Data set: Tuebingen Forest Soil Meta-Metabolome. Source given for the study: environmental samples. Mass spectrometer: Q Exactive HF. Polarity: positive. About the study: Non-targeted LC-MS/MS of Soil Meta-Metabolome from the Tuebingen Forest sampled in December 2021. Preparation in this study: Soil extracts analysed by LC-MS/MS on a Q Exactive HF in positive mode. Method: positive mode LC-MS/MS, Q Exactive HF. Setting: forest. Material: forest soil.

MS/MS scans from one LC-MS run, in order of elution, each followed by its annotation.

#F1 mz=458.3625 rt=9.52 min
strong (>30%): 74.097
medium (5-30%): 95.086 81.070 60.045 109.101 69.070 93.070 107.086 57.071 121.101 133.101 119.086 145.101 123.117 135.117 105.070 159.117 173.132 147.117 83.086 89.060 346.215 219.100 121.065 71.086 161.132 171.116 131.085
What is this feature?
Composition C29H48NO3+; not identified further.
Peaks: 57.071 = C4H9+ | 69.070 = C5H9+ | 71.086 = C5H11+ | 81.070 = C6H9+ | 83.086 = C6H11+ | 93.070 = C7H9+ | 95.086 = C7H11+ | 105.070 = C8H9+ | 107.086 = C8H11+ | 109.101 = C8H13+ | 119.086 = C9H11+ | 121.065 = C8H9O+ | 161.132 = C12H17+ | 171.116 = C13H15+

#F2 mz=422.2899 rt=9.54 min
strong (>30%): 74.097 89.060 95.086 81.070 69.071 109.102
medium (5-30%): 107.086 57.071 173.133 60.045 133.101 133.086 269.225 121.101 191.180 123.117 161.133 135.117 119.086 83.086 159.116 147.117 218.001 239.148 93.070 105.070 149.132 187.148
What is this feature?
Composition C24H40NO5+; not identified further.
Peaks: 57.071 = C4H9+ | 69.071 = C5H9+ | 81.070 = C6H9+ | 83.086 = C6H11+ | 93.070 = C7H9+ | 95.086 = C7H11+ | 105.070 = C8H9+ | 107.086 = C8H11+ | 109.102 = C8H13+ | 119.086 = C9H11+ | 149.132 = C11H17+ | 161.133 = C12H17+ | 187.148 = C14H19+ | 191.180 = C14H23+

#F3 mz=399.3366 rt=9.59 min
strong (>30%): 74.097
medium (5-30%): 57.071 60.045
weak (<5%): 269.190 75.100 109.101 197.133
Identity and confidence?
Unassigned.

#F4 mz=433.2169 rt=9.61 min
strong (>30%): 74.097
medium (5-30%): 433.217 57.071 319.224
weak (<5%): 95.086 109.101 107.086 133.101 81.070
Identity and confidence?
No annotation.

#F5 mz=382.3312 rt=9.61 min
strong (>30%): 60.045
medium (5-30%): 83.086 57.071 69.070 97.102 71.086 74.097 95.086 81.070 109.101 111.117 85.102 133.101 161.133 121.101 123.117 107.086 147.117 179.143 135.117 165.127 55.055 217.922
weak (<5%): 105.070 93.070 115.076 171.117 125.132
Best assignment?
Composition C23H44NO3+; not identified further.
Peaks: 55.055 = C4H7+ | 57.071 = C4H9+ | 60.045 = C2H6NO+ | 69.070 = C5H9+ | 71.086 = C5H11+ | 74.097 = C4H12N+ | 81.070 = C6H9+ | 83.086 = C6H11+ | 85.102 = C6H13+ | 93.070 = C7H9+ | 95.086 = C7H11+ | 97.102 = C7H13+ | 105.070 = C8H9+ | 107.086 = C8H11+ | 109.101 = C8H13+ | 111.117 = C8H15+ | 115.076 = C6H11O2+ | 125.132 = C9H17+ | 161.133 = C12H17+ | 165.127 = C11H17O+ | 171.117 = C13H15+ | 179.143 = C12H19O+

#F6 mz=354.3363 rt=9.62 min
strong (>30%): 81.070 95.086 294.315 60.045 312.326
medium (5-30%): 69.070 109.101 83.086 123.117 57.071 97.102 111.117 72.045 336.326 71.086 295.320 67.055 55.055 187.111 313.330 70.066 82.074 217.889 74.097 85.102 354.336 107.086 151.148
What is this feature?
C22H44NO2+; most likely C22H43NO2 as [M+H]+. No structure assigned.
Peaks: 55.055 = C4H7+ | 57.071 = C4H9+ | 60.045 = C2H6NO+ | 67.055 = C5H7+ | 69.070 = C5H9+ | 70.066 = C4H8N+ | 71.086 = C5H11+ | 72.045 = C3H6NO+ | 74.097 = C4H12N+ | 81.070 = C6H9+ | 83.086 = C6H11+ | 85.102 = C6H13+ | 95.086 = C7H11+ | 97.102 = C7H13+ | 107.086 = C8H11+ | 109.101 = C8H13+ | 111.117 = C8H15+ | 151.148 = C11H19+ | 294.315 = C20H40N+ loss of C2H4O2 | 312.326 = C20H42NO+ loss of C2H2O | 336.326 = C22H42NO+ loss of H2O | 354.336 = C22H44NO2+ (precursor)

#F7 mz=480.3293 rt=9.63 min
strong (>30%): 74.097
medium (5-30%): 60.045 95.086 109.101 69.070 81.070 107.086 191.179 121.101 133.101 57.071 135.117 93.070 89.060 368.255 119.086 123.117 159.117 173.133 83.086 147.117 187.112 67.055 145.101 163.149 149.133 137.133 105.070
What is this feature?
Composition C25H47NNaO6+; not identified further. Another ion of the same compound would help confirm this.
Peaks: 57.071 = C4H9+ | 60.045 = C2H6NO+ | 67.055 = C5H7+ | 69.070 = C5H9+ | 74.097 = C4H12N+ | 81.070 = C6H9+ | 83.086 = C6H11+ | 93.070 = C7H9+ | 95.086 = C7H11+ | 105.070 = C8H9+ | 107.086 = C8H11+ | 109.101 = C8H13+ | 119.086 = C9H11+ | 137.133 = C10H17+ | 149.133 = C11H17+ | 163.149 = C12H19+ | 187.112 = C13H15O+ | 191.179 = C14H23+

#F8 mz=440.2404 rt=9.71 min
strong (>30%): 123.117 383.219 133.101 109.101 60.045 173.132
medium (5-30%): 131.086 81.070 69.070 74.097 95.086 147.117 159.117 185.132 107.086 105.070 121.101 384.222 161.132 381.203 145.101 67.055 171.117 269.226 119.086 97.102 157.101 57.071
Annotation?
Composition C24H35NNaO5+; not identified further. Another ion of the same compound would help confirm this.
Peaks: 57.071 = C4H9+ | 60.045 = C2H6NO+ | 67.055 = C5H7+ | 69.070 = C5H9+ | 74.097 = C4H12N+ | 81.070 = C6H9+ | 95.086 = C7H11+ | 97.102 = C7H13+ | 105.070 = C8H9+ | 107.086 = C8H11+ | 109.101 = C8H13+ | 119.086 = C9H11+ | 157.101 = C12H13+ | 161.132 = C12H17+ | 171.117 = C13H15+ | 185.132 = C14H17+ | 269.226 = C20H29+ | 381.203 = C22H30NaO4+ loss of C2H5NO | 383.219 = C22H32NaO4+ loss of C2H3NO

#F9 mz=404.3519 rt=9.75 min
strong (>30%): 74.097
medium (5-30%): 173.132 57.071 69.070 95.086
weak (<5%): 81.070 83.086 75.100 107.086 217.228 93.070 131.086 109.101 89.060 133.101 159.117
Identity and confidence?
Composition C26H46NO2+; not identified further.
Peaks: 57.071 = C4H9+ | 69.070 = C5H9+ | 81.070 = C6H9+ | 83.086 = C6H11+ | 95.086 = C7H11+

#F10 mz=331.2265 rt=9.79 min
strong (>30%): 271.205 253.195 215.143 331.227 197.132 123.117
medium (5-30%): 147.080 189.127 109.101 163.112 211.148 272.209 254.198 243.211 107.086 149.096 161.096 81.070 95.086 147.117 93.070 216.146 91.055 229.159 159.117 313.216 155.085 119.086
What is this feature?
Composition C21H31O3+; not identified further. Likely class: Prenol lipids.
Peaks: 81.070 = C6H9+ | 91.055 = C7H7+ | 93.070 = C7H9+ | 95.086 = C7H11+ | 107.086 = C8H11+ | 109.101 = C8H13+ | 119.086 = C9H11+ | 147.080 = C10H11O+ | 149.096 = C10H13O+ | 155.085 = C12H11+ | 161.096 = C11H13O+ | 163.112 = C11H15O+ | 189.127 = C13H17O+ | 197.132 = C15H17+ | 211.148 = C16H19+ | 215.143 = C15H19O+ | 229.159 = C16H21O+ | 243.211 = C18H27+ loss of C3H4O3 | 253.195 = C19H25+ loss of C2H6O3 | 271.205 = C19H27O+ loss of C2H4O2 | 313.216 = C21H29O2+ loss of H2O | 331.227 = C21H31O3+ (precursor)

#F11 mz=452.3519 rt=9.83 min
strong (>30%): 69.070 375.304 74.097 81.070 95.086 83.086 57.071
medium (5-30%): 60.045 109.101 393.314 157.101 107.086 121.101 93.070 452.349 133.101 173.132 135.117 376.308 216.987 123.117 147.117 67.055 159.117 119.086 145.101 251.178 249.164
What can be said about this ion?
Composition C30H46NO2+; not identified further. Another ion of the same compound would help confirm this.
Peaks: 57.071 = C4H9+ | 60.045 = C2H6NO+ | 67.055 = C5H7+ | 69.070 = C5H9+ | 74.097 = C4H12N+ | 81.070 = C6H9+ | 83.086 = C6H11+ | 93.070 = C7H9+ | 95.086 = C7H11+ | 107.086 = C8H11+ | 109.101 = C8H13+ | 119.086 = C9H11+ | 157.101 = C12H13+ | 249.164 = C19H21+ | 375.304 = C28H39+ loss of C2H7NO2 | 452.349 = C30H46NO2+ (precursor)

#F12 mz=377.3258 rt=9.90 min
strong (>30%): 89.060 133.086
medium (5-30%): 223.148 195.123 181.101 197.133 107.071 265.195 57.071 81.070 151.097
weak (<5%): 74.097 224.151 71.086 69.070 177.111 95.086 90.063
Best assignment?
C21H45O5+; most likely C21H44O5 as [M+H]+. No structure assigned. Likely class: Organooxygen compounds.
Possible structures for C21H44O5 [M+H]+ (probability): 2-[2-[2-(2-tridecoxyethoxy)ethoxy]ethoxy]ethanol, CCCCCCCCCCCCCOCCOCCOCCOCCO (0.51) | something else (0.49)
Peaks: 57.071 = C4H9+ | 71.086 = C5H11+ | 81.070 = C6H9+ | 107.071 = C4H11O3+ | 151.097 = C6H15O4+ | 195.123 = C8H19O5+

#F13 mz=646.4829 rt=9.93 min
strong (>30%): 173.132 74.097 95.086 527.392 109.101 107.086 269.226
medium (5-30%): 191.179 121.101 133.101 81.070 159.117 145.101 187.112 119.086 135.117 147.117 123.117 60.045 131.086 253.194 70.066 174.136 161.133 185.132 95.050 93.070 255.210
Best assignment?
Composition C42H64NO4+; not identified further.
Peaks: 81.070 = C6H9+ | 93.070 = C7H9+ | 95.050 = C6H7O+ | 95.086 = C7H11+ | 107.086 = C8H11+ | 109.101 = C8H13+ | 119.086 = C9H11+ | 161.133 = C12H17+ | 185.132 = C14H17+ | 187.112 = C13H15O+ | 191.179 = C14H23+ | 253.194 = C19H25+ | 269.226 = C20H29+

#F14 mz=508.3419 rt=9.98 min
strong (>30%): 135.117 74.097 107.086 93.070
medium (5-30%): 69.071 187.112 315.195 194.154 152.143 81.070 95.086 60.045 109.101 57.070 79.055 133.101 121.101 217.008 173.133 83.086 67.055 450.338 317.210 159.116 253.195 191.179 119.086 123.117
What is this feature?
Composition C32H46NO4+; not identified further. Another ion of the same compound would help confirm this.
Peaks: 57.070 = C4H9+ | 60.045 = C2H6NO+ | 67.055 = C5H7+ | 69.071 = C5H9+ | 74.097 = C4H12N+ | 79.055 = C6H7+ | 81.070 = C6H9+ | 83.086 = C6H11+ | 93.070 = C7H9+ | 95.086 = C7H11+ | 107.086 = C8H11+ | 109.101 = C8H13+ | 119.086 = C9H11+ | 152.143 = C10H18N+ | 187.112 = C13H15O+ | 191.179 = C14H23+ | 194.154 = C12H20NO+ | 253.195 = C19H25+ | 315.195 = C20H27O3+

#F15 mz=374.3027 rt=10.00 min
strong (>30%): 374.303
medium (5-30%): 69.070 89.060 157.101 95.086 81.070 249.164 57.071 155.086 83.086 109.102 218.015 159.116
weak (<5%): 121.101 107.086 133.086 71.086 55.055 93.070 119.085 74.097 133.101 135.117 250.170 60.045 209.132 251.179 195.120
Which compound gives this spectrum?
Composition C22H41NNaO2+; not identified further. Another ion of the same compound would help confirm this.
Peaks: 55.055 = C4H7+ | 57.071 = C4H9+ | 60.045 = C2H6NO+ | 69.070 = C5H9+ | 71.086 = C5H11+ | 74.097 = C4H12N+ | 81.070 = C6H9+ | 83.086 = C6H11+ | 93.070 = C7H9+ | 95.086 = C7H11+ | 107.086 = C8H11+ | 109.102 = C8H13+ | 119.085 = C9H11+ | 157.101 = C12H13+ | 374.303 = C22H41NNaO2+ (precursor)

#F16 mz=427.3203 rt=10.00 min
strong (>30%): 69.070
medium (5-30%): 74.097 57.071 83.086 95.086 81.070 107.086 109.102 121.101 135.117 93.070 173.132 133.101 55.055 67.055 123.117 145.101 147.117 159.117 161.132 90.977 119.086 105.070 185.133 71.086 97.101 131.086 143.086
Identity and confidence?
Composition C28H43O3+; not identified further. Likely class: Steroids and steroid derivatives.
Peaks: 55.055 = C4H7+ | 57.071 = C4H9+ | 67.055 = C5H7+ | 69.070 = C5H9+ | 71.086 = C5H11+ | 81.070 = C6H9+ | 83.086 = C6H11+ | 93.070 = C7H9+ | 95.086 = C7H11+ | 97.101 = C7H13+ | 105.070 = C8H9+ | 107.086 = C8H11+ | 109.102 = C8H13+ | 119.086 = C9H11+ | 143.086 = C11H11+ | 161.132 = C12H17+ | 185.133 = C14H17+

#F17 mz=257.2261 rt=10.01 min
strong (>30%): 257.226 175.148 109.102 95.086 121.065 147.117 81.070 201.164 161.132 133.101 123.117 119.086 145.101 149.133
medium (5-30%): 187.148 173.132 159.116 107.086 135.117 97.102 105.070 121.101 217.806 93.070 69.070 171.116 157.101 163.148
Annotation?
Composition C19H29+; not identified further.
Possible structures (probability): Androstane-3,17-diol, CC12CCC3C(CCC4CC(O)CCC43C)C1CCC2O as [M+H-2H2O]+ (0.08) | CC12CCCC1C1CC=C3CC(O)CCC3(C)C1CC2 as [M+H-H2O]+ (0.08) | CC12CCCC=C1CCC1C2CCC2(C)C(O)CCC12 as [M+H-H2O]+ (0.08) | something else (0.76)
Peaks: 69.070 = C5H9+ | 81.070 = C6H9+ | 93.070 = C7H9+ | 95.086 = C7H11+ | 97.102 = C7H13+ | 105.070 = C8H9+ | 107.086 = C8H11+ | 109.102 = C8H13+ | 119.086 = C9H11+ | 149.133 = C11H17+ | 157.101 = C12H13+ | 161.132 = C12H17+ loss of C7H12 | 163.148 = C12H19+ loss of C7H10 | 171.116 = C13H15+ loss of C6H14 | 175.148 = C13H19+ loss of C6H10 | 187.148 = C14H19+ loss of C5H10 | 201.164 = C15H21+ loss of C4H8 | 257.226 = C19H29+ (precursor)

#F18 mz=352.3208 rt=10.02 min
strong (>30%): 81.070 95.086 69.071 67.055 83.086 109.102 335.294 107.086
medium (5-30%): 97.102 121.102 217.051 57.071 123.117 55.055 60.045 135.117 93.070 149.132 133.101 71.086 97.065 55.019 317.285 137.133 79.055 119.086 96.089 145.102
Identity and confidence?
Composition C22H42NO2+; not identified further.
Peaks: 55.019 = C3H3O+ | 55.055 = C4H7+ | 57.071 = C4H9+ | 67.055 = C5H7+ | 69.071 = C5H9+ | 71.086 = C5H11+ | 79.055 = C6H7+ | 81.070 = C6H9+ | 83.086 = C6H11+ | 93.070 = C7H9+ | 95.086 = C7H11+ | 97.065 = C6H9O+ | 97.102 = C7H13+ | 107.086 = C8H11+ | 109.102 = C8H13+ | 119.086 = C9H11+ | 137.133 = C10H17+ | 149.132 = C11H17+ | 317.285 = C22H37O+ loss of H2O + NH3 | 335.294 = C22H39O2+ loss of NH3

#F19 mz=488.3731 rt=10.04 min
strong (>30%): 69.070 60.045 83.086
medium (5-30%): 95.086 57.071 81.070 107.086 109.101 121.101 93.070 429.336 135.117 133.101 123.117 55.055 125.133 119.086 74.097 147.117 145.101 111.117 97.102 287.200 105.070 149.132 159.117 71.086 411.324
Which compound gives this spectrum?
Composition C30H50NO4+; not identified further.
Peaks: 55.055 = C4H7+ | 57.071 = C4H9+ | 69.070 = C5H9+ | 71.086 = C5H11+ | 81.070 = C6H9+ | 83.086 = C6H11+ | 93.070 = C7H9+ | 95.086 = C7H11+ | 97.102 = C7H13+ | 105.070 = C8H9+ | 107.086 = C8H11+ | 109.101 = C8H13+ | 111.117 = C8H15+ | 119.086 = C9H11+ | 125.133 = C9H17+ | 149.132 = C11H17+ | 287.200 = C19H27O2+ | 429.336 = C28H45O3+ loss of C2H5NO

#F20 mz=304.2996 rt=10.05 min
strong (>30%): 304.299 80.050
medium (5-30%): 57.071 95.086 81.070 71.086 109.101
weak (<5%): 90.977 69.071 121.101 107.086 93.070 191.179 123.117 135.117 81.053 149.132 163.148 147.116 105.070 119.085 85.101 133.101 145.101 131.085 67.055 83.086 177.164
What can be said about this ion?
Composition C21H38N+; not identified further.
Peaks: 57.071 = C4H9+ | 69.071 = C5H9+ | 71.086 = C5H11+ | 80.050 = C5H6N+ | 81.070 = C6H9+ | 85.101 = C6H13+ | 93.070 = C7H9+ | 95.086 = C7H11+ | 105.070 = C8H9+ | 107.086 = C8H11+ | 109.101 = C8H13+ | 119.085 = C9H11+ | 149.132 = C11H17+ | 163.148 = C12H19+ | 191.179 = C14H23+ | 304.299 = C21H38N+ (precursor)

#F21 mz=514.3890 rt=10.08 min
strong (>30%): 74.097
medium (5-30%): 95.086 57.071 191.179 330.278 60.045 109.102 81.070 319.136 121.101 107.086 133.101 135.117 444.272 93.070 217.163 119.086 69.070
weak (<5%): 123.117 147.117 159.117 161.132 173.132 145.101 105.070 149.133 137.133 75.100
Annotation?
Composition C32H52NO4+; not identified further.
Peaks: 57.071 = C4H9+ | 69.070 = C5H9+ | 81.070 = C6H9+ | 93.070 = C7H9+ | 95.086 = C7H11+ | 107.086 = C8H11+ | 109.102 = C8H13+ | 119.086 = C9H11+ | 161.132 = C12H17+ | 191.179 = C14H23+

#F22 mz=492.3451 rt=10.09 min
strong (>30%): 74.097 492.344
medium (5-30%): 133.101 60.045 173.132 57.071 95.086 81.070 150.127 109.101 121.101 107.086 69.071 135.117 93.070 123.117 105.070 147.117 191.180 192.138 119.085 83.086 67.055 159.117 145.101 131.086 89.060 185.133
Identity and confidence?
Composition C30H47NNaO3+; not identified further. Another ion of the same compound would help confirm this.
Peaks: 57.071 = C4H9+ | 60.045 = C2H6NO+ | 67.055 = C5H7+ | 69.071 = C5H9+ | 74.097 = C4H12N+ | 81.070 = C6H9+ | 83.086 = C6H11+ | 93.070 = C7H9+ | 95.086 = C7H11+ | 105.070 = C8H9+ | 107.086 = C8H11+ | 109.101 = C8H13+ | 119.085 = C9H11+ | 150.127 = C10H16N+ | 185.133 = C14H17+ | 191.180 = C14H23+ | 192.138 = C12H18NO+ | 492.344 = C30H47NNaO3+ (precursor)
